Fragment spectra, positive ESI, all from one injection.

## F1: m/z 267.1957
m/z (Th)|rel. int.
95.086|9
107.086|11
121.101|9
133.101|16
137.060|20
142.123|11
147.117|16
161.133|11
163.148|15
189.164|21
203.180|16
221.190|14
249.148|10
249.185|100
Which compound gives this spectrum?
C16H27O3+; most likely C16H26O3 as [M+H]+. No structure assigned. It comes off at 548 s.
Peak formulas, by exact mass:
95.086 C7H11+
107.086 C8H11+
121.101 C9H13+
133.101 C10H13+
137.060 C8H9O2+
147.117 C11H15+
161.133 C12H17+
163.148 C12H19+
189.164 C14H21+ (C2H6O3 lost)
203.180 C15H23+ (CH2O2 + H2O lost)
221.190 C15H25O+ (CH2O2 lost)
249.185 C16H25O2+ (H2O lost)

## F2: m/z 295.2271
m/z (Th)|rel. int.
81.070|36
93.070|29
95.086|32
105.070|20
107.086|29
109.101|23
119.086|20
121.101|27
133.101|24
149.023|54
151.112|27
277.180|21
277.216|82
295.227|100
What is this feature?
Ion formula C18H31O3+; adduct and structure open. It comes off at 548 s.
Peak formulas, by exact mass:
81.070 C6H9+
93.070 C7H9+
95.086 C7H11+
105.070 C8H9+
107.086 C8H11+
109.101 C8H13+
119.086 C9H11+
121.101 C9H13+
133.101 C10H13+
151.112 C10H15O+
277.216 C18H29O2+ (H2O lost)
295.227 C18H31O3+ (precursor)

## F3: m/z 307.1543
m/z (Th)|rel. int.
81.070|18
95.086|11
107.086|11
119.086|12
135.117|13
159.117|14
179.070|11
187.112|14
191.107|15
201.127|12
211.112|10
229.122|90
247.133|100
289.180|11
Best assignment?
Ion formula C17H23O5+; adduct and structure open. It comes off at 549 s.
Peak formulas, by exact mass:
81.070 C6H9+
95.086 C7H11+
107.086 C8H11+
119.086 C9H11+
135.117 C10H15+
159.117 C12H15+
179.070 C10H11O3+
187.112 C13H15O+
191.107 C12H15O2+
201.127 C14H17O+
211.112 C15H15O+ (C2H8O4 lost)
229.122 C15H17O2+ (C2H6O3 lost)
247.133 C15H19O3+ (C2H4O2 lost)

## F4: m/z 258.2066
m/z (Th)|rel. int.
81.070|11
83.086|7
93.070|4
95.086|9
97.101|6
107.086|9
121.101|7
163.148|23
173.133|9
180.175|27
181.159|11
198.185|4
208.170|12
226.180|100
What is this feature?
C14H28NO3+; most likely C14H27NO3 as [M+H]+. No structure assigned. It comes off at 549 s.
Peak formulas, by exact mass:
81.070 C6H9+
83.086 C6H11+
93.070 C7H9+
95.086 C7H11+
97.101 C7H13+
107.086 C8H11+
121.101 C9H13+
163.148 C12H19+ (C2H9NO3 lost)
173.133 C13H17+ (CH11NO3 lost)
180.175 C12H22N+ (C2H6O3 lost)
181.159 C12H21O+ (C2H7NO2 lost)
198.185 C12H24NO+ (C2H4O2 lost)
208.170 C13H22NO+ (CH6O2 lost)
226.180 C13H24NO2+ (CH4O lost)
Structure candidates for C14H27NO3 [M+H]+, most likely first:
COC(=O)CCCCCCCCCCCC(N)=O (in silico), p=0.09
14-amino-14-oxotetradecanoic acid, NC(=O)CCCCCCCCCCCCC(=O)O (in silico), p=0.03
other, p=0.88

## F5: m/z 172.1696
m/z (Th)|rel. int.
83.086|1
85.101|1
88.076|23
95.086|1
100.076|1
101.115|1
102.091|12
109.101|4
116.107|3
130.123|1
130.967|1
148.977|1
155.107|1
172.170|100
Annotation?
C10H22NO+; most likely C10H21NO as [M+H]+. No structure assigned. It comes off at 549 s.
Peak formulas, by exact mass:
83.086 C6H11+ (C4H11NO lost)
85.101 C6H13+ (C4H9NO lost)
88.076 C4H10NO+ (C6H12 lost)
102.091 C5H12NO+ (C5H10 lost)
109.101 C8H13+ (C2H9NO lost)
116.107 C6H14NO+ (C4H8 lost)
172.170 C10H22NO+ (precursor)
Structure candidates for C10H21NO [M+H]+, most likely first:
Decanamide, CCCCCCCCCC(N)=O, p=0.12
N,N-Dimethyloctanamide, CCCCCCCC(=O)N(C)C, p=0.07
other, p=0.81

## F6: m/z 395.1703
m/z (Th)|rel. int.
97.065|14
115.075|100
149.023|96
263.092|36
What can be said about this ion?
C20H27O8+; most likely C20H26O8 as [M+H]+. No structure assigned. It comes off at 551 s.
Peak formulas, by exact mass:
97.065 C6H9O+
115.075 C6H11O2+
149.023 C8H5O3+
263.092 C14H15O5+
Structure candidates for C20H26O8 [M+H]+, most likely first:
6-[2-(5-carboxypentoxycarbonyl)benzoyl]oxyhexanoic acid, O=C(O)CCCCCOC(=O)c1ccccc1C(=O)OCCCCCC(=O)O, p=0.11
CC1(C)OCC(COC(=O)c2ccccc2C(=O)OCC2COC(C)(C)O2)O1, p=0.08
other, p=0.81

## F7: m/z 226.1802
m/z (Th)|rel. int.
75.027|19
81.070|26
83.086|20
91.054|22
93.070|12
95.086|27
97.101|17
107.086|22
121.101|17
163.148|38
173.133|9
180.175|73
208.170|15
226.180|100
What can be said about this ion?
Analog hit: Brassylic acid | O=C(O)CCCCCCCCCCCC(=O)O | [M+H-H2O]+ | delta -0.9840 | +HN -O. That gives C13H24NO2+. Likely change: O replaced by NH (such as acid to amide). Treat the relationship as a lead only. May be an in-source fragment of F4. It comes off at 551 s.
Peak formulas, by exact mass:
81.070 C6H9+
83.086 C6H11+
91.054 C7H7+
93.070 C7H9+
95.086 C7H11+
97.101 C7H13+
107.086 C8H11+
121.101 C9H13+
163.148 C12H19+ (CH5NO2 lost)
173.133 C13H17+ (2 H2O + NH3 lost)
180.175 C12H22N+ (CH2O2 lost)
208.170 C13H22NO+ (H2O lost)
226.180 C13H24NO2+ (precursor)

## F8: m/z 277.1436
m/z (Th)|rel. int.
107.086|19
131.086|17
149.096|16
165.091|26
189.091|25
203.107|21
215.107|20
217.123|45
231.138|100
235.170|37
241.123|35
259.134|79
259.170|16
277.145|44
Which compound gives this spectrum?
Ion formula C16H21O4+; adduct and structure open. It comes off at 553 s.
Peak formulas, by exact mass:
107.086 C8H11+
131.086 C10H11+
149.096 C10H13O+
165.091 C10H13O2+
189.091 C12H13O2+ (C4H8O2 lost)
203.107 C13H15O2+ (C3H6O2 lost)
215.107 C14H15O2+ (C2H6O2 lost)
217.123 C14H17O2+ (C2H4O2 lost)
231.138 C15H19O2+ (CH2O2 lost)
241.123 C16H17O2+ (2 H2O lost)
277.145 C16H21O4+ (precursor)

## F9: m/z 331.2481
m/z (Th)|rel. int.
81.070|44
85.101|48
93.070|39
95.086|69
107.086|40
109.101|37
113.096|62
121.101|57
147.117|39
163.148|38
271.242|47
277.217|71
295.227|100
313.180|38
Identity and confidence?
C18H35O5+; most likely C18H34O5 as [M+H]+. No structure assigned. It comes off at 553 s.
Peak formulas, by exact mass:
81.070 C6H9+
85.101 C6H13+
93.070 C7H9+
95.086 C7H11+
107.086 C8H11+
109.101 C8H13+
113.096 C7H13O+
121.101 C9H13+
147.117 C11H15+
163.148 C12H19+
277.217 C18H29O2+ (3 H2O lost)
295.227 C18H31O3+ (2 H2O lost)

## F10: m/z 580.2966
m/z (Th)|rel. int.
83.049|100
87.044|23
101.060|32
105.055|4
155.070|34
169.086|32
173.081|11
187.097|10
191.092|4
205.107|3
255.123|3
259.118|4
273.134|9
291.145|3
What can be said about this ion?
C26H46NO13+; most likely C26H42O13 as [M+NH4]+. No structure assigned. Likely class: Carboxylic acids and derivatives. It comes off at 554 s.
Peak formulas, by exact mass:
83.049 C5H7O+
87.044 C4H7O2+
101.060 C5H9O2+
155.070 C8H11O3+
169.086 C9H13O3+
173.081 C8H13O4+
187.097 C9H15O4+
191.092 C8H15O5+
259.118 C12H19O6+
273.134 C13H21O6+

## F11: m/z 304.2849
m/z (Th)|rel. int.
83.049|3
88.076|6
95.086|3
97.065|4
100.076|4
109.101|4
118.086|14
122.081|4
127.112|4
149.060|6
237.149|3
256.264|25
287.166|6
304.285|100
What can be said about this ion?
Ion formula C17H38NO3+; adduct and structure open. It comes off at 554 s.
Peak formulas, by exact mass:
83.049 C5H7O+
88.076 C4H10NO+
95.086 C7H11+
97.065 C6H9O+
100.076 C5H10NO+
109.101 C8H13+
118.086 C5H12NO2+
122.081 C4H12NO3+
127.112 C8H15O+
256.264 C16H34NO+ (CH4O2 lost)
304.285 C17H38NO3+ (precursor)

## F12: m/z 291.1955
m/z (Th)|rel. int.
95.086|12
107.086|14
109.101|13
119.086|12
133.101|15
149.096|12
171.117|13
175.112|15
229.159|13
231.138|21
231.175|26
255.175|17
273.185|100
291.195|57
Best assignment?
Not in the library, but it fragments like parthenolide (C=C1C(=O)OC2C1CCC(C)=CCCC1(C)OC21) offset by +42.0470 = +C3H6. So [M+H]+ of C18H26O3. Treat the relationship as a lead only. It comes off at 556 s.
Peak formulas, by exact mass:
95.086 C7H11+
107.086 C8H11+
109.101 C8H13+
119.086 C9H11+
133.101 C10H13+
171.117 C13H15+
175.112 C12H15O+
231.138 C15H19O2+ (C3H8O lost)
231.175 C16H23O+ (C2H4O2 lost)
255.175 C18H23O+ (2 H2O lost)
273.185 C18H25O2+ (H2O lost)
291.195 C18H27O3+ (precursor)

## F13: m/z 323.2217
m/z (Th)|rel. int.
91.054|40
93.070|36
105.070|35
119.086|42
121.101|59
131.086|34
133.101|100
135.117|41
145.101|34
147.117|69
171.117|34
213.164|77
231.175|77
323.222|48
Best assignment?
Ion formula C19H31O4+; adduct and structure open. It comes off at 557 s.
Peak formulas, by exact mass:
91.054 C7H7+
93.070 C7H9+
105.070 C8H9+
119.086 C9H11+
121.101 C9H13+
131.086 C10H11+
133.101 C10H13+
135.117 C10H15+
145.101 C11H13+
147.117 C11H15+
171.117 C13H15+
213.164 C16H21+
231.175 C16H23O+ (C3H8O3 lost)
323.222 C19H31O4+ (precursor)

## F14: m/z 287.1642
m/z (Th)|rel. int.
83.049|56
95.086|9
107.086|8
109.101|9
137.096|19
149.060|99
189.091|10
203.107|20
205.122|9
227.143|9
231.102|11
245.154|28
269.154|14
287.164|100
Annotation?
Ion formula C18H23O3+; adduct and structure open. It comes off at 557 s.
Peak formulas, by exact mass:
83.049 C5H7O+
95.086 C7H11+
107.086 C8H11+
109.101 C8H13+
137.096 C9H13O+
149.060 C9H9O2+
189.091 C12H13O2+ (C6H10O lost)
203.107 C13H15O2+ (C5H8O lost)
205.122 C13H17O2+ (C5H6O lost)
227.143 C16H19O+ (C2H4O2 lost)
231.102 C14H15O3+ (C4H8 lost)
245.154 C16H21O2+ (C2H2O lost)
269.154 C18H21O2+ (H2O lost)
287.164 C18H23O3+ (precursor)

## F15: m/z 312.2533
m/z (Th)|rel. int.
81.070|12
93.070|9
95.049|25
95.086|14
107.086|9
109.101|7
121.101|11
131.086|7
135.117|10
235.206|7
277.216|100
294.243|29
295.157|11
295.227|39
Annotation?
Ion formula C18H34NO3+; adduct and structure open. It comes off at 558 s.
Peak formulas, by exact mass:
81.070 C6H9+
93.070 C7H9+
95.049 C6H7O+
95.086 C7H11+
107.086 C8H11+
109.101 C8H13+
121.101 C9H13+
131.086 C10H11+
135.117 C10H15+
235.206 C16H27O+ (C2H7NO2 lost)
277.216 C18H29O2+ (H2O + NH3 lost)
294.243 C18H32NO2+ (H2O lost)
295.227 C18H31O3+ (NH3 lost)

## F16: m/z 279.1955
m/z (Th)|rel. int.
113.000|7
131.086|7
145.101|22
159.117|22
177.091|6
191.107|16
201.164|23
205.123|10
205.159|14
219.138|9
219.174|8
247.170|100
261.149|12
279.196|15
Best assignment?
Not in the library, but it fragments like Methyl jasmonate (CCC=CCC1C(=O)CCC1CC(=O)OC) offset by +54.0470 = +C4H6. Formula C17H26O3, [M+H]+. The scaffold is a hypothesis. It comes off at 558 s.
Peak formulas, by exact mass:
131.086 C10H11+
145.101 C11H13+
159.117 C12H15+
191.107 C12H15O2+ (C5H12O lost)
201.164 C15H21+ (C2H6O3 lost)
205.123 C13H17O2+ (C4H10O lost)
205.159 C14H21O+ (C3H6O2 lost)
219.138 C14H19O2+ (C3H8O lost)
219.174 C15H23O+ (C2H4O2 lost)
247.170 C16H23O2+ (CH4O lost)
279.196 C17H27O3+ (precursor)

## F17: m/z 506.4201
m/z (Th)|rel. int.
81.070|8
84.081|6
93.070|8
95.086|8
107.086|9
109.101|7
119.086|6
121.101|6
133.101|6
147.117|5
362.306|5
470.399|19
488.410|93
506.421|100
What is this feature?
Ion formula C31H56NO4+; adduct and structure open. It comes off at 558 s.
Peak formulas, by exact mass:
81.070 C6H9+
84.081 C5H10N+
93.070 C7H9+
95.086 C7H11+
107.086 C8H11+
109.101 C8H13+
119.086 C9H11+
121.101 C9H13+
133.101 C10H13+
147.117 C11H15+
362.306 C23H40NO2+
470.399 C31H52NO2+ (2 H2O lost)
488.410 C31H54NO3+ (H2O lost)
506.421 C31H56NO4+ (precursor)

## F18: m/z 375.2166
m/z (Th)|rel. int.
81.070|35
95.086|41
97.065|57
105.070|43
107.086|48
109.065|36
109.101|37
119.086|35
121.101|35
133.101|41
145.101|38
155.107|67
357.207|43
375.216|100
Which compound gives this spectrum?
Ion formula C22H31O5+; adduct and structure open. It comes off at 560 s.
Peak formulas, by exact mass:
81.070 C6H9+
95.086 C7H11+
97.065 C6H9O+
105.070 C8H9+
107.086 C8H11+
109.065 C7H9O+
109.101 C8H13+
119.086 C9H11+
121.101 C9H13+
133.101 C10H13+
145.101 C11H13+
155.107 C9H15O2+
357.207 C22H29O4+ (H2O lost)
375.216 C22H31O5+ (precursor)
Structure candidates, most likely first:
Akaeolide, CCCC1C(=O)C2CCC3(C)CC(C)C(O3)C(O)C=C(C)C(=O)CC1OC2=O as [M+H-H2O]+, p=0.19
CC(=CCCC1=CCOC1=O)CC=CC1(C)CCC(C2(C)CCC(=O)O2)O1 as [M+H]+, p=0.09
C=C1C=CC(C(C)C(=C)C)OC(=O)CC2(O)OC(CC(=C)C2C)C2OC2C1 as [M+H]+, p=0.05
other, p=0.67

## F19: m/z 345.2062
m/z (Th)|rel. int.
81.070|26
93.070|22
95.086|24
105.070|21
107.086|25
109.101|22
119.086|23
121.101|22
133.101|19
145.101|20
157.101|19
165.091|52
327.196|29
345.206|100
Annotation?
Ion formula C21H29O4+; adduct and structure open. It comes off at 560 s.
Peak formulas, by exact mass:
81.070 C6H9+
93.070 C7H9+
95.086 C7H11+
105.070 C8H9+
107.086 C8H11+
109.101 C8H13+
119.086 C9H11+
121.101 C9H13+
133.101 C10H13+
145.101 C11H13+
157.101 C12H13+
165.091 C10H13O2+
327.196 C21H27O3+ (H2O lost)
345.206 C21H29O4+ (precursor)

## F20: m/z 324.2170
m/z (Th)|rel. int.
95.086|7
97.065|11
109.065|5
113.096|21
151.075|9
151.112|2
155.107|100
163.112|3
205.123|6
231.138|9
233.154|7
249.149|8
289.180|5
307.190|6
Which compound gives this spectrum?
Ion formula C18H30NO4+; adduct and structure open. It comes off at 560 s.
Peak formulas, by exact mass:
95.086 C7H11+
97.065 C6H9O+
109.065 C7H9O+
113.096 C7H13O+
151.075 C9H11O2+
155.107 C9H15O2+
205.123 C13H17O2+
231.138 C15H19O2+ (C3H11NO2 lost)
233.154 C15H21O2+ (C3H9NO2 lost)
249.149 C15H21O3+ (C3H9NO lost)
289.180 C18H25O3+ (H2O + NH3 lost)
307.190 C18H27O4+ (NH3 lost)

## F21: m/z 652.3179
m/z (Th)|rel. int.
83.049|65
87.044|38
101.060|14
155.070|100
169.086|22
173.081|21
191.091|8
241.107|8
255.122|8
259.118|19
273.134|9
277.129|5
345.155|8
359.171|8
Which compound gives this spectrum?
C29H50NO15+; most likely C29H46O15 as [M+NH4]+. No structure assigned. It comes off at 562 s.
Peak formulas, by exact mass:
83.049 C5H7O+
87.044 C4H7O2+
101.060 C5H9O2+
155.070 C8H11O3+
169.086 C9H13O3+
173.081 C8H13O4+
191.091 C8H15O5+
241.107 C12H17O5+
255.122 C13H19O5+
259.118 C12H19O6+
273.134 C13H21O6+
277.129 C12H21O7+
345.155 C16H25O8+
359.171 C17H27O8+

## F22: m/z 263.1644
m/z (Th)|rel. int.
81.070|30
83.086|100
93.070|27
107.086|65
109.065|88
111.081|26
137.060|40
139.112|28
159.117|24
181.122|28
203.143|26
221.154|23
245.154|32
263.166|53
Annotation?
Ion formula C16H23O3+; adduct and structure open. It comes off at 563 s.
Peak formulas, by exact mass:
81.070 C6H9+
83.086 C6H11+
93.070 C7H9+
107.086 C8H11+
109.065 C7H9O+
111.081 C7H11O+
137.060 C8H9O2+
139.112 C9H15O+
159.117 C12H15+
181.122 C11H17O2+ (C5H6O lost)
203.143 C14H19O+ (C2H4O2 lost)
221.154 C14H21O2+ (C2H2O lost)
245.154 C16H21O2+ (H2O lost)
263.166 C16H23O3+ (precursor)

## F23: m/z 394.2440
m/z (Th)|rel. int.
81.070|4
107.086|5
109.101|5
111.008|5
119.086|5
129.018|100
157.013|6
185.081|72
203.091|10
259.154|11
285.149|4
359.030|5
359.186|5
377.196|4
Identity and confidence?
C18H36NO8+; most likely C18H32O8 as [M+NH4]+. No structure assigned. Likely class: Carboxylic acids and derivatives. It comes off at 563 s.
Peak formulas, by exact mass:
81.070 C6H9+
107.086 C8H11+
109.101 C8H13+
111.008 C5H3O3+
119.086 C9H11+
129.018 C5H5O4+
157.013 C6H5O5+
185.081 C9H13O4+
203.091 C9H15O5+
259.154 C13H23O5+

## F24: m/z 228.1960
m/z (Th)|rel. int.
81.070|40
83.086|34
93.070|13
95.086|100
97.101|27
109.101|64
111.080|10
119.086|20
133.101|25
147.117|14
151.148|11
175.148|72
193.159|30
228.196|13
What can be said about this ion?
Ion formula C13H26NO2+; adduct and structure open. It comes off at 564 s.
Peak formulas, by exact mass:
81.070 C6H9+
83.086 C6H11+
93.070 C7H9+
95.086 C7H11+
97.101 C7H13+
109.101 C8H13+
111.080 C7H11O+
119.086 C9H11+
133.101 C10H13+ (C3H13NO2 lost)
147.117 C11H15+ (C2H11NO2 lost)
151.148 C11H19+ (C2H7NO2 lost)
175.148 C13H19+ (2 H2O + NH3 lost)
193.159 C13H21O+ (H2O + NH3 lost)
228.196 C13H26NO2+ (precursor)

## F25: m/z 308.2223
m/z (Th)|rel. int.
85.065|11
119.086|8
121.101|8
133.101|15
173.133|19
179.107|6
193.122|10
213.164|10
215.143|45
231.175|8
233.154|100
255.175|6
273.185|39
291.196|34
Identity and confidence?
Ion formula C18H30NO3+; adduct and structure open. It comes off at 565 s.
Peak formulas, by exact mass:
85.065 C5H9O+
119.086 C9H11+
121.101 C9H13+
133.101 C10H13+
173.133 C13H17+
179.107 C11H15O2+
193.122 C12H17O2+
213.164 C16H21+ (C2H9NO3 lost)
215.143 C15H19O+ (C3H11NO2 lost)
231.175 C16H23O+ (C2H7NO2 lost)
233.154 C15H21O2+ (C3H9NO lost)
255.175 C18H23O+ (2 H2O + NH3 lost)
273.185 C18H25O2+ (H2O + NH3 lost)
291.196 C18H27O3+ (NH3 lost)

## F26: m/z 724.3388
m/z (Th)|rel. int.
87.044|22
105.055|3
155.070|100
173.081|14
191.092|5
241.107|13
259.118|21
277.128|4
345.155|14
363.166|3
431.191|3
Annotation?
C32H54NO17+; most likely C32H50O17 as [M+NH4]+. No structure assigned. Likely class: Carboxylic acids and derivatives. It comes off at 566 s.
Peak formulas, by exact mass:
87.044 C4H7O2+
155.070 C8H11O3+
173.081 C8H13O4+
191.092 C8H15O5+
241.107 C12H17O5+
259.118 C12H19O6+
277.128 C12H21O7+
345.155 C16H25O8+
Structure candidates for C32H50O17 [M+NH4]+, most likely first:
CC(O)CC(=O)OC(C)CC(=O)OC(C)CC(=O)OC(C)CC(=O)OC(C)CC(=O)OC(C)CC(=O)OC(C)CC(=O)OC(C)CC(=O)O (in silico), p=0.24
other, p=0.76

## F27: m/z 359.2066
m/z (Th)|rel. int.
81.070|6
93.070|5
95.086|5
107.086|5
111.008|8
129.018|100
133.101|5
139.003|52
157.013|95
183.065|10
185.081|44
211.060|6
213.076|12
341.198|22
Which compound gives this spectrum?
C18H31O7+; most likely C18H30O7 as [M+H]+. No structure assigned. It comes off at 569 s.
Peak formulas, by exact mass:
81.070 C6H9+
93.070 C7H9+
95.086 C7H11+
107.086 C8H11+
111.008 C5H3O3+
129.018 C5H5O4+
133.101 C10H13+
157.013 C6H5O5+
183.065 C9H11O4+
185.081 C9H13O4+
213.076 C10H13O5+

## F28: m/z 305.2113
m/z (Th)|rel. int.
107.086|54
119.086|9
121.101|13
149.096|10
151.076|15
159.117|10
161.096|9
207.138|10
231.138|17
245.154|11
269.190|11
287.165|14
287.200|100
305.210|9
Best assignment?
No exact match. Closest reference: parthenolide, C=C1C(=O)OC2C1CCC(C)=CCCC1(C)OC21 ([M+H]+ 249.1485), shifted by +56.0626 (+C4H8). Formula C19H28O3, [M+H]+. The formula is firmer than the structure. It comes off at 569 s.
Peak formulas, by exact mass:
107.086 C8H11+
119.086 C9H11+
121.101 C9H13+
151.076 C9H11O2+
159.117 C12H15+
161.096 C11H13O+
207.138 C13H19O2+ (C6H10O lost)
231.138 C15H19O2+ (C4H10O lost)
245.154 C16H21O2+ (C3H8O lost)
269.190 C19H25O+ (2 H2O lost)
287.200 C19H27O2+ (H2O lost)
305.210 C19H29O3+ (precursor)

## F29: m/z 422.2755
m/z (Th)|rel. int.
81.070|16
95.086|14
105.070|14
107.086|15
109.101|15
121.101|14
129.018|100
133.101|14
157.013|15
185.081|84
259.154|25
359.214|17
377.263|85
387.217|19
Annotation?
C20H40NO8+; most likely C20H36O8 as [M+NH4]+. No structure assigned. It comes off at 570 s.
Peak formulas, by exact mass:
81.070 C6H9+
95.086 C7H11+
105.070 C8H9+
107.086 C8H11+
109.101 C8H13+
121.101 C9H13+
129.018 C5H5O4+
133.101 C10H13+
157.013 C6H5O5+
185.081 C9H13O4+
259.154 C13H23O5+

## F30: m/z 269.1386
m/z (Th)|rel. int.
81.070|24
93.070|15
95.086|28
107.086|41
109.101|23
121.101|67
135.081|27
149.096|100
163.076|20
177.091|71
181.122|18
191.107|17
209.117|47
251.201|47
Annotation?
Ion formula C14H21O5+; adduct and structure open. It comes off at 574 s.
Peak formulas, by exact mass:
81.070 C6H9+
93.070 C7H9+
95.086 C7H11+
107.086 C8H11+
109.101 C8H13+
121.101 C9H13+
135.081 C9H11O+
149.096 C10H13O+
163.076 C10H11O2+
177.091 C11H13O2+ (C3H8O3 lost)
181.122 C11H17O2+ (C3H4O3 lost)
191.107 C12H15O2+ (C2H6O3 lost)
209.117 C12H17O3+ (C2H4O2 lost)

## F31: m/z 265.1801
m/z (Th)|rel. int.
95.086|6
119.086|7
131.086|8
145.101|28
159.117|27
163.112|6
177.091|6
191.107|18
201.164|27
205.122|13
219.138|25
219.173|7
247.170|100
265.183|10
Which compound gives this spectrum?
C16H25O3+; most likely C16H24O3 as [M+H]+. No structure assigned. It comes off at 575 s.
Peak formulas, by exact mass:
95.086 C7H11+
119.086 C9H11+
131.086 C10H11+
145.101 C11H13+
159.117 C12H15+
163.112 C11H15O+
177.091 C11H13O2+ (C5H12O lost)
191.107 C12H15O2+ (C4H10O lost)
201.164 C15H21+ (CH2O2 + H2O lost)
205.122 C13H17O2+ (C3H8O lost)
219.138 C14H19O2+ (C2H6O lost)
247.170 C16H23O2+ (H2O lost)
265.183 C16H25O3+ (precursor)

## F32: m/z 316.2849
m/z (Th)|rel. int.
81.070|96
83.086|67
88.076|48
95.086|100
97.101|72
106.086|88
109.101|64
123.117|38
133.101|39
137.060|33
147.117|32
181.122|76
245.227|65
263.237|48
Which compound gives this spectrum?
Ion formula C18H38NO3+; adduct and structure open. It comes off at 576 s.
Peak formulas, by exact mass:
81.070 C6H9+
83.086 C6H11+
95.086 C7H11+
97.101 C7H13+
109.101 C8H13+
123.117 C9H15+
133.101 C10H13+
147.117 C11H15+
245.227 C18H29+ (H9NO3 lost)
263.237 C18H31O+ (2 H2O + NH3 lost)

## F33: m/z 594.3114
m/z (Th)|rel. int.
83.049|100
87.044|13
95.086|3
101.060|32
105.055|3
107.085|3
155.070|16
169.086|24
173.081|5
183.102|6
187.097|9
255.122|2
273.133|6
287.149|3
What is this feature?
C27H48NO13+; most likely C27H44O13 as [M+NH4]+. No structure assigned. It comes off at 576 s.
Peak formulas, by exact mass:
83.049 C5H7O+
87.044 C4H7O2+
101.060 C5H9O2+
155.070 C8H11O3+
169.086 C9H13O3+
173.081 C8H13O4+
183.102 C10H15O3+
187.097 C9H15O4+
273.133 C13H21O6+

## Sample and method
Source given for the study: environmental samples
MS platform: Q Exactive
Study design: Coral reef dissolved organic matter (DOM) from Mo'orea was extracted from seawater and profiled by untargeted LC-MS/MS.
Material: seawater DOM (PPL extract)
Setting: coral reef, Mo'orea
Method: Q Exactive LC-MS/MS, PPL extract
Project: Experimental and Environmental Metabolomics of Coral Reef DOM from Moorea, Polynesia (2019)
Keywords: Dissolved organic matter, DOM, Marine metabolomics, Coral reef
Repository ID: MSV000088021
